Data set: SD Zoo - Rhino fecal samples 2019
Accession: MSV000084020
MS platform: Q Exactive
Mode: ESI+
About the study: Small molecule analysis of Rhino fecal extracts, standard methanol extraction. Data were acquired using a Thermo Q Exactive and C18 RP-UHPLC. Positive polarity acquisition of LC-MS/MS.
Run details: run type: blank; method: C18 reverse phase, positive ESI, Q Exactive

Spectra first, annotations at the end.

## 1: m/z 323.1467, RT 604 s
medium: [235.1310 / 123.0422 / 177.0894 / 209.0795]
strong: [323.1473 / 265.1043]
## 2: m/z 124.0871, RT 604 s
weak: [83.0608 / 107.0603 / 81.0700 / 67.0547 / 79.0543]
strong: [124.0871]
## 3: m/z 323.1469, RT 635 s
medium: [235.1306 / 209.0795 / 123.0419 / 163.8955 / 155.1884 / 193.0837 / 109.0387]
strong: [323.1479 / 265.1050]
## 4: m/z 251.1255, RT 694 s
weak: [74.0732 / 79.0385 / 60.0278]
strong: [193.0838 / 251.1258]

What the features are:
1 (323.1467): Ion C15H24NaO6+, likely [M+Na]+ of C15H24O6; structure open.
Peaks: 123.0422: C5H8NaO2+; 177.0894: C9H14NaO2+ (loss of C6H10O4); 209.0795: C9H14NaO4+ (loss of C6H10O2); 235.1310: C12H20NaO3+ (loss of C3H4O3); 265.1043: C12H18NaO5+ (loss of C3H6O); 323.1473: C15H24NaO6+ (precursor)
2 (124.0871): Composition C6H10N3+; not identified further. (p = 1.00).
Peaks: 67.0547: C5H7+ (loss of CH3N3); 83.0608: C4H7N2+ (loss of C2H3N); 107.0603: C6H7N2+ (loss of NH3); 124.0871: C6H10N3+ (precursor)
3 (323.1469): Ion C15H24NaO6+, likely [M+Na]+ of C15H24O6; structure open. (p = 0.96).
Possible structures for C15H24O6 [M+Na]+ (probability): 6% C=CCOC1C(C2COC(C)(C)O2)OC2OC(C)(C)OC21; 6% C=CCC1(O)C(C2COC(C)(C)O2)OC2OC(C)(C)OC21; 3% C=CC1(O)C2OC(C)(C)OC2OC1(C)C1COC(C)(C)O1; 85% other
Peaks: 123.0419: C5H8NaO2+; 193.0837: C9H14NaO3+ (loss of C6H10O3); 209.0795: C9H14NaO4+ (loss of C6H10O2); 235.1306: C12H20NaO3+ (loss of C3H4O3); 265.1050: C12H18NaO5+ (loss of C3H6O); 323.1479: C15H24NaO6+ (precursor)
4 (251.1255): Composition C12H20NaO4+; not identified further.
Peaks: 79.0385: C2H7O3+ (loss of C10H13NaO); 193.0838: C9H14NaO3+ (loss of C3H6O); 251.1258: C12H20NaO4+ (precursor)
